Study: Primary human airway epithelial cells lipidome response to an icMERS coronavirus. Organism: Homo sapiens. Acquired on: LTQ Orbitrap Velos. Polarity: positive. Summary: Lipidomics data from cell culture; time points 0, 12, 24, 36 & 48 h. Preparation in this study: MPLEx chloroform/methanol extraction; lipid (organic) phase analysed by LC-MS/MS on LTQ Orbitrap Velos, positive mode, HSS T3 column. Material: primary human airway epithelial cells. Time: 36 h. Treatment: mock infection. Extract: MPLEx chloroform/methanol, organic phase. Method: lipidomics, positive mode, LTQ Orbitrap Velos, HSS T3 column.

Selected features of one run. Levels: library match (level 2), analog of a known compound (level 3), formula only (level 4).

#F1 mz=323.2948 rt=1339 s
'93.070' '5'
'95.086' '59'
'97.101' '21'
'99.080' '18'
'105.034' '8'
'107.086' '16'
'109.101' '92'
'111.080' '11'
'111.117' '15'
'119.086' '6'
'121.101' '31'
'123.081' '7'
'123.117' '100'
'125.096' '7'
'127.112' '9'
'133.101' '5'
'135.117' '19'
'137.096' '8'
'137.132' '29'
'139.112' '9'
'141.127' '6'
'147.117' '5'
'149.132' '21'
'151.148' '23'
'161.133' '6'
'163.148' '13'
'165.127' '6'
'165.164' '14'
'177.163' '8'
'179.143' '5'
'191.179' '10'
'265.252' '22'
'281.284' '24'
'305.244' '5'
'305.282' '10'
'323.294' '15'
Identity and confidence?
Composition C21H39O2+; not identified further.
Assigned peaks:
m/z 93.070 C7H9+
m/z 95.086 C7H11+
m/z 97.101 C7H13+
m/z 99.080 C6H11O+
m/z 107.086 C8H11+
m/z 109.101 C8H13+
m/z 111.080 C7H11O+
m/z 111.117 C8H15+
m/z 119.086 C9H11+
m/z 121.101 C9H13+
m/z 123.081 C8H11O+
m/z 123.117 C9H15+
m/z 125.096 C8H13O+
m/z 127.112 C8H15O+
m/z 133.101 C10H13+
m/z 135.117 C10H15+
m/z 137.096 C9H13O+
m/z 137.132 C10H17+
m/z 139.112 C9H15O+
m/z 141.127 C9H17O+
m/z 147.117 C11H15+
m/z 149.132 C11H17+
m/z 151.148 C11H19+
m/z 161.133 C12H17+
m/z 163.148 C12H19+
m/z 165.127 C11H17O+
m/z 165.164 C12H21+
m/z 177.163 C13H21+
m/z 179.143 C12H19O+
m/z 191.179 C14H23+
m/z 265.252 C18H33O+
m/z 281.284 C19H37O+
m/z 323.294 precursor

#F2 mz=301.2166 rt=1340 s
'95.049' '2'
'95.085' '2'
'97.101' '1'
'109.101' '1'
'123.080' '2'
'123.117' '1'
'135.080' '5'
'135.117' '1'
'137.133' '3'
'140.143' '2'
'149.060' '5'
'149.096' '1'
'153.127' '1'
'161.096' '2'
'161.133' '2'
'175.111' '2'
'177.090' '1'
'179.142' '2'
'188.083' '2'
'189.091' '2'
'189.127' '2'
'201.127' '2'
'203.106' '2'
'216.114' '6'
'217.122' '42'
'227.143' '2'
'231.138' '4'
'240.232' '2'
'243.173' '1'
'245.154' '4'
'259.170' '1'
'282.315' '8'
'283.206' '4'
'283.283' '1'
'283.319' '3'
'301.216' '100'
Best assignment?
Ion C20H29O2+, likely [M+H]+ of C20H28O2; structure open.
Assigned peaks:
m/z 95.049 C6H7O+
m/z 123.080 C8H11O+
m/z 135.080 C9H11O+
m/z 137.133 C10H17+
m/z 149.060 C9H9O2+
m/z 161.096 C11H13O+
m/z 175.111 C12H15O+
m/z 179.142 C12H19O+
m/z 189.091 C12H13O2+
m/z 189.127 C13H17O+
m/z 201.127 C14H17O+
m/z 216.114 C14H16O2+•
m/z 217.122 C14H17O2+
m/z 227.143 C16H19O+
m/z 231.138 C15H19O2+
m/z 245.154 C16H21O2+
m/z 283.206 C20H27O+
m/z 301.216 precursor

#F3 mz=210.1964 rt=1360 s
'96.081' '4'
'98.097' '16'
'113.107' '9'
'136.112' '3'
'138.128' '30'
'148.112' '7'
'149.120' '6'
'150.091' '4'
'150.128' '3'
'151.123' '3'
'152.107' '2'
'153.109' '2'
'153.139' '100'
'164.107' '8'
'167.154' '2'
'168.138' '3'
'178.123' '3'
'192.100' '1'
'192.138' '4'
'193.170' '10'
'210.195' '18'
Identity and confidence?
Ion C12H24N3+, likely [M+H]+ of C12H23N3; structure open.
Assigned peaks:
m/z 96.081 C6H10N+
m/z 98.097 C6H12N+
m/z 113.107 C6H13N2+
m/z 138.128 C9H16N+
m/z 153.139 C9H17N2+
m/z 193.170 C12H21N2+
m/z 210.195 precursor

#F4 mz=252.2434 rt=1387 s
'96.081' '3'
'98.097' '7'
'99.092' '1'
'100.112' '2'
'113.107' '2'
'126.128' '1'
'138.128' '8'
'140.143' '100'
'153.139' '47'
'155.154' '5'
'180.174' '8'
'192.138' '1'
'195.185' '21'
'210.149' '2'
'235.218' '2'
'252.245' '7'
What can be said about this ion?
Ion C15H30N3+, likely [M+H]+ of C15H29N3; structure open.
Assigned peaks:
m/z 98.097 C6H12N+
m/z 138.128 C9H16N+
m/z 140.143 C9H18N+
m/z 153.139 C9H17N2+
m/z 155.154 C9H19N2+
m/z 180.174 C12H22N+
m/z 195.185 C12H23N2+
m/z 252.245 precursor

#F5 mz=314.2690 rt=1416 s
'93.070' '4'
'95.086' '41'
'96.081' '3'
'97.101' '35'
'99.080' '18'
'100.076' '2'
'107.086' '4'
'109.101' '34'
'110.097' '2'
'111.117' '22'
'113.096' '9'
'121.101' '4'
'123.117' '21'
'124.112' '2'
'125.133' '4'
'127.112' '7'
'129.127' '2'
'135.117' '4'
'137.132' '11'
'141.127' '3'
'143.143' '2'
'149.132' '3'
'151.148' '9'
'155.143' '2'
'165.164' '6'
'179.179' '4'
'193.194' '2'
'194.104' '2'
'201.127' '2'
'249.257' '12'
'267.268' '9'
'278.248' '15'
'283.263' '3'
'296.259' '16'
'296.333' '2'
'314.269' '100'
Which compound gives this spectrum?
Ion C18H36NO3+, likely [M+H]+ of C18H35NO3; structure open.
Assigned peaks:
m/z 93.070 C7H9+
m/z 95.086 C7H11+
m/z 96.081 C6H10N+
m/z 97.101 C7H13+
m/z 99.080 C6H11O+
m/z 100.076 C5H10NO+
m/z 107.086 C8H11+
m/z 109.101 C8H13+
m/z 110.097 C7H12N+
m/z 111.117 C8H15+
m/z 113.096 C7H13O+
m/z 121.101 C9H13+
m/z 123.117 C9H15+
m/z 124.112 C8H14N+
m/z 125.133 C9H17+
m/z 127.112 C8H15O+
m/z 129.127 C8H17O+
m/z 135.117 C10H15+
m/z 137.132 C10H17+
m/z 141.127 C9H17O+
m/z 149.132 C11H17+
m/z 151.148 C11H19+
m/z 155.143 C10H19O+
m/z 165.164 C12H21+
m/z 179.179 C13H23+
m/z 193.194 C14H25+
m/z 278.248 C18H32NO+
m/z 296.259 C18H34NO2+
m/z 314.269 precursor

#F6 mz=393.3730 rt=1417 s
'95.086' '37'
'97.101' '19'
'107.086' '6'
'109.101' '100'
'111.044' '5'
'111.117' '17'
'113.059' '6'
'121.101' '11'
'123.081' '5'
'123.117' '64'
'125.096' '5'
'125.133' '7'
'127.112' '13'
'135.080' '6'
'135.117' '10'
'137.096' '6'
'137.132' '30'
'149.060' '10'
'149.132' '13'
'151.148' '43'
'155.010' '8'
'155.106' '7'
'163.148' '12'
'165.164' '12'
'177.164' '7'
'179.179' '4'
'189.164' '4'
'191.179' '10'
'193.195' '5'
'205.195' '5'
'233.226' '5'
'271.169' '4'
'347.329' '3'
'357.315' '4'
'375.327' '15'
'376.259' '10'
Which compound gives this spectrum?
Ion formula probably C26H49O2+.
Assigned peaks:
m/z 95.086 C7H11+
m/z 97.101 C7H13+
m/z 107.086 C8H11+
m/z 109.101 C8H13+
m/z 111.044 C6H7O2+
m/z 111.117 C8H15+
m/z 113.059 C6H9O2+
m/z 121.101 C9H13+
m/z 123.081 C8H11O+
m/z 123.117 C9H15+
m/z 125.096 C8H13O+
m/z 125.133 C9H17+
m/z 127.112 C8H15O+
m/z 135.080 C9H11O+
m/z 135.117 C10H15+
m/z 137.096 C9H13O+
m/z 137.132 C10H17+
m/z 149.132 C11H17+
m/z 151.148 C11H19+
m/z 155.106 C9H15O2+
m/z 163.148 C12H19+
m/z 165.164 C12H21+
m/z 177.164 C13H21+
m/z 179.179 C13H23+
m/z 191.179 C14H23+
m/z 193.195 C14H25+
m/z 205.195 C15H25+
m/z 233.226 C17H29+

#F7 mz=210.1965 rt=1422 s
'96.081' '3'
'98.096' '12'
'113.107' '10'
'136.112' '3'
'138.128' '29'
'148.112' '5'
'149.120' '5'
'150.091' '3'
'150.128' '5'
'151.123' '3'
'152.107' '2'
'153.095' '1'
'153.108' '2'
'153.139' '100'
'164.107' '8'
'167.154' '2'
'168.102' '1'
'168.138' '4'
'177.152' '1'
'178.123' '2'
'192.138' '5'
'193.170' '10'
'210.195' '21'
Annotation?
Ion C12H24N3+, likely [M+H]+ of C12H23N3; structure open.
Assigned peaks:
m/z 98.096 C6H12N+
m/z 113.107 C6H13N2+
m/z 138.128 C9H16N+
m/z 150.128 C10H16N+
m/z 153.139 C9H17N2+
m/z 193.170 C12H21N2+
m/z 210.195 precursor

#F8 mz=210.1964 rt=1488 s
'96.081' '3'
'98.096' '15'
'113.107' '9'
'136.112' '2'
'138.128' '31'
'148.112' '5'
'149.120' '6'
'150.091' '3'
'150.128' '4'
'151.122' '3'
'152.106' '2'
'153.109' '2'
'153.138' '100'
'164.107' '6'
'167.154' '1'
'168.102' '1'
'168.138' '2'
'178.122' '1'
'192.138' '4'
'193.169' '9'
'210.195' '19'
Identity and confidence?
Ion C12H24N3+, likely [M+H]+ of C12H23N3; structure open.
Assigned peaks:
m/z 98.096 C6H12N+
m/z 113.107 C6H13N2+
m/z 138.128 C9H16N+
m/z 153.138 C9H17N2+
m/z 193.169 C12H21N2+
m/z 210.195 precursor

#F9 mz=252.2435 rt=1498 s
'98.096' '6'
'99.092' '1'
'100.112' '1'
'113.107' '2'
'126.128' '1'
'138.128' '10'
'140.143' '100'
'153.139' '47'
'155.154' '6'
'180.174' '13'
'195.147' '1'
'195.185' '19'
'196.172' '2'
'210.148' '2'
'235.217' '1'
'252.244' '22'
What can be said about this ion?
Ion C15H30N3+, likely [M+H]+ of C15H29N3; structure open.
Assigned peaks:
m/z 98.096 C6H12N+
m/z 138.128 C9H16N+
m/z 140.143 C9H18N+
m/z 153.139 C9H17N2+
m/z 155.154 C9H19N2+
m/z 180.174 C12H22N+
m/z 195.185 C12H23N2+
m/z 252.244 precursor

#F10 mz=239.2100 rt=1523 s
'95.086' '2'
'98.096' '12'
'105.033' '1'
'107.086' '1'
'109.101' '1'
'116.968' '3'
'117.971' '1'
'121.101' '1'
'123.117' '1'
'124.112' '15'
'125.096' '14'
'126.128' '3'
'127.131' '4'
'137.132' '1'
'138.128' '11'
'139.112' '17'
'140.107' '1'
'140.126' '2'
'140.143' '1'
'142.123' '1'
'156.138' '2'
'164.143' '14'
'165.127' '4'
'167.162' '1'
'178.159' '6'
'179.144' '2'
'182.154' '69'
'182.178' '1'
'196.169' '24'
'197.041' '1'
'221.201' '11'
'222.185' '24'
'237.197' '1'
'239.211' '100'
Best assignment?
Composition C14H27N2O+; not identified further.
Assigned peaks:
m/z 98.096 C6H12N+
m/z 124.112 C8H14N+
m/z 125.096 C8H13O+
m/z 126.128 C8H16N+
m/z 138.128 C9H16N+
m/z 139.112 C9H15O+
m/z 164.143 C11H18N+
m/z 165.127 C11H17O+
m/z 178.159 C12H20N+
m/z 182.154 C11H20NO+
m/z 196.169 C12H22NO+
m/z 221.201 C14H25N2+
m/z 222.185 C14H24NO+
m/z 239.211 precursor

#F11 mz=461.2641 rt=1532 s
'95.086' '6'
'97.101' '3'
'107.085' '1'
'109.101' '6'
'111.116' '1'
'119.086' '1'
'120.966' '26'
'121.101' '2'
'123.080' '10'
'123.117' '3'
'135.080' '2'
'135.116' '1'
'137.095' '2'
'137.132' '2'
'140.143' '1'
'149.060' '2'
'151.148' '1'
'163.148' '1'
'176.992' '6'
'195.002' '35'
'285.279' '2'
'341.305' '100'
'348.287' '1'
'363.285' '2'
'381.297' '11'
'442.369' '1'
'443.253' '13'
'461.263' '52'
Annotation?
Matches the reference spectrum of LPA 18:0: C21H43O7P, ion [M+Na]+.
Assigned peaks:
m/z 95.086 C7H11+
m/z 97.101 C7H13+
m/z 109.101 C8H13+
m/z 176.992 C3H7NaO5P+
m/z 195.002 C3H9NaO6P+
m/z 285.279 C18H37O2+
m/z 363.285 C21H40NaO3+
m/z 381.297 C21H42NaO4+
m/z 443.253 C21H41NaO6P+
m/z 461.263 precursor

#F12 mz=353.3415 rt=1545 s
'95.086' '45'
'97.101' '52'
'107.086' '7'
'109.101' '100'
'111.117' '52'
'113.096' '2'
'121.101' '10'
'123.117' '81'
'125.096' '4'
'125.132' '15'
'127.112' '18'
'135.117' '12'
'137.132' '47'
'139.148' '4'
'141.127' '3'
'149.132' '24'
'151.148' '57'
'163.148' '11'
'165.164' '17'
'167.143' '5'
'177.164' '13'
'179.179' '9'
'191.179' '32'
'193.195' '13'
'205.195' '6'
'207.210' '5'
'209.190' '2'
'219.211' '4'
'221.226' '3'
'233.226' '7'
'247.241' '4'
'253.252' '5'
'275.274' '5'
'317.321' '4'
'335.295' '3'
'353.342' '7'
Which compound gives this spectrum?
Ion C23H45O2+, likely [M+H]+ of C23H44O2; structure open.
Assigned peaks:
m/z 95.086 C7H11+
m/z 97.101 C7H13+
m/z 107.086 C8H11+
m/z 109.101 C8H13+
m/z 111.117 C8H15+
m/z 121.101 C9H13+
m/z 123.117 C9H15+
m/z 125.096 C8H13O+
m/z 125.132 C9H17+
m/z 127.112 C8H15O+
m/z 135.117 C10H15+
m/z 137.132 C10H17+
m/z 149.132 C11H17+
m/z 151.148 C11H19+
m/z 163.148 C12H19+
m/z 165.164 C12H21+
m/z 167.143 C11H19O+
m/z 177.164 C13H21+
m/z 179.179 C13H23+
m/z 191.179 C14H23+
m/z 193.195 C14H25+
m/z 207.210 C15H27+
m/z 253.252 C17H33O+
m/z 275.274 C20H35+
m/z 317.321 C23H41+
m/z 353.342 precursor

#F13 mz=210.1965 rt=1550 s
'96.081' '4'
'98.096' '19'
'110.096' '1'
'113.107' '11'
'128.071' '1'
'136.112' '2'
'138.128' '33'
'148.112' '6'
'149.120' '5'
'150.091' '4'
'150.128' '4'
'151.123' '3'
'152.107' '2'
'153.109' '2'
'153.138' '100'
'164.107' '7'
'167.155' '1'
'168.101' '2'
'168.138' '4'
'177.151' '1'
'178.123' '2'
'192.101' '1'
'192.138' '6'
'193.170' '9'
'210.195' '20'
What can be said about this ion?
Ion C12H24N3+, likely [M+H]+ of C12H23N3; structure open.
Assigned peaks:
m/z 96.081 C6H10N+
m/z 98.096 C6H12N+
m/z 113.107 C6H13N2+
m/z 138.128 C9H16N+
m/z 150.128 C10H16N+
m/z 153.138 C9H17N2+
m/z 193.170 C12H21N2+
m/z 210.195 precursor

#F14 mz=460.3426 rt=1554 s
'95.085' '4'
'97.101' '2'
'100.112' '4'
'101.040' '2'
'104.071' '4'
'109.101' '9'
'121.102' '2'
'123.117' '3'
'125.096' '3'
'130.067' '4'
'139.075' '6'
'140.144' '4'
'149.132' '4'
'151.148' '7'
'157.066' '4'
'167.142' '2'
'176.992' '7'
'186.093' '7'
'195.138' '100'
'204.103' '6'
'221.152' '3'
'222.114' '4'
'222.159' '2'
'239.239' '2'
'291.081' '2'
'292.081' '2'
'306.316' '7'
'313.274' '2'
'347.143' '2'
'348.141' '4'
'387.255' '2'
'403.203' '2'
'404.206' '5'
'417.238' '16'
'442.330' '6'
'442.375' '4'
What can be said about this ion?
Composition C28H46NO4+; not identified further.
Structure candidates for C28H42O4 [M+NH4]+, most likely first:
21% CC(C)(C)c1cc(OOc2cc(C(C)(C)C)c(O)c(C(C)(C)C)c2)cc(C(C)(C)C)c1O
79% none of these
Assigned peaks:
m/z 95.085 C7H11+
m/z 109.101 C8H13+
m/z 139.075 C8H11O2+
m/z 149.132 C11H17+
m/z 151.148 C11H19+
m/z 157.066 C11H9O+
m/z 195.138 C12H19O2+
m/z 204.103 C12H14NO2+
m/z 306.316 C21H40N+
m/z 442.330 C28H44NO3+

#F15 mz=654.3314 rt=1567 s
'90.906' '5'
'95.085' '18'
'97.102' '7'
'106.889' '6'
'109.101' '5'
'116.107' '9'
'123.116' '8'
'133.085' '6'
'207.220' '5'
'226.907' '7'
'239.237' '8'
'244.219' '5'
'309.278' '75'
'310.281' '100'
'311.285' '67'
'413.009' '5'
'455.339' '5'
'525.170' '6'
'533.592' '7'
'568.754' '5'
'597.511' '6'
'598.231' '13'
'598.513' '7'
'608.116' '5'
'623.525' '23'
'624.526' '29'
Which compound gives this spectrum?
Level 4: C35H40FN9O3 | [M+H]+.
Assigned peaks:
m/z 95.085 C7H11+
m/z 97.102 C7H13+
m/z 109.101 C8H13+
m/z 116.107 C6H14NO+
m/z 123.116 C9H15+
m/z 239.237 C16H31O+
m/z 244.219 C13H27FN3+

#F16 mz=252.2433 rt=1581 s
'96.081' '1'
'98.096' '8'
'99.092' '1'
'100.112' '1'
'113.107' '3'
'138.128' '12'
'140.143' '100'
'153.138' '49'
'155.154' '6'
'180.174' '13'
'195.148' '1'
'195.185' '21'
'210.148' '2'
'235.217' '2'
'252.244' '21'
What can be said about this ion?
Ion C15H30N3+, likely [M+H]+ of C15H29N3; structure open.
Assigned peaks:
m/z 98.096 C6H12N+
m/z 138.128 C9H16N+
m/z 140.143 C9H18N+
m/z 153.138 C9H17N2+
m/z 155.154 C9H19N2+
m/z 180.174 C12H22N+
m/z 195.185 C12H23N2+
m/z 252.244 precursor

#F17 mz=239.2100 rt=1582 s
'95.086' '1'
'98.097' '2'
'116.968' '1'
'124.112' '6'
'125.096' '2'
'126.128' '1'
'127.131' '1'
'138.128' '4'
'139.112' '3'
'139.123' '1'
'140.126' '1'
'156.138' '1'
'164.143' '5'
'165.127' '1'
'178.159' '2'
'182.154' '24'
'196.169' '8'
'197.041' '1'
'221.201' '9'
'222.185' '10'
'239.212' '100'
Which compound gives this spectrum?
Composition C14H27N2O+; not identified further.
Assigned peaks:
m/z 98.097 C6H12N+
m/z 124.112 C8H14N+
m/z 125.096 C8H13O+
m/z 126.128 C8H16N+
m/z 138.128 C9H16N+
m/z 139.112 C9H15O+
m/z 164.143 C11H18N+
m/z 178.159 C12H20N+
m/z 182.154 C11H20NO+
m/z 196.169 C12H22NO+
m/z 221.201 C14H25N2+
m/z 222.185 C14H24NO+
m/z 239.212 precursor

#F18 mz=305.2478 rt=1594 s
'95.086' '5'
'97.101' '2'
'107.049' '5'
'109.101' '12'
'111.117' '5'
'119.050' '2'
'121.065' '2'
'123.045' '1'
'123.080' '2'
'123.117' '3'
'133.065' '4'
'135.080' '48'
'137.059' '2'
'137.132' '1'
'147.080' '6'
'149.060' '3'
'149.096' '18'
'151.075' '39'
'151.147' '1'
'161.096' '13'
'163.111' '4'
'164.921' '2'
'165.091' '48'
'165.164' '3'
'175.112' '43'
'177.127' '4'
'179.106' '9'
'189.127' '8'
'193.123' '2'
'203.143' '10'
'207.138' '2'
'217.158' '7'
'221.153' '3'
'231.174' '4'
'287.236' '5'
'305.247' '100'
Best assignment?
Composition C20H33O2+; not identified further.
Assigned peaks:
m/z 95.086 C7H11+
m/z 97.101 C7H13+
m/z 107.049 C7H7O+
m/z 109.101 C8H13+
m/z 111.117 C8H15+
m/z 123.080 C8H11O+
m/z 123.117 C9H15+
m/z 133.065 C9H9O+
m/z 135.080 C9H11O+
m/z 137.059 C8H9O2+
m/z 147.080 C10H11O+
m/z 149.060 C9H9O2+
m/z 149.096 C10H13O+
m/z 151.075 C9H11O2+
m/z 161.096 C11H13O+
m/z 163.111 C11H15O+
m/z 165.091 C10H13O2+
m/z 165.164 C12H21+
m/z 175.112 C12H15O+
m/z 177.127 C12H17O+
m/z 179.106 C11H15O2+
m/z 189.127 C13H17O+
m/z 193.123 C12H17O2+
m/z 203.143 C14H19O+
m/z 217.158 C15H21O+
m/z 221.153 C14H21O2+
m/z 231.174 C16H23O+
m/z 287.236 C20H31O+
m/z 305.247 precursor
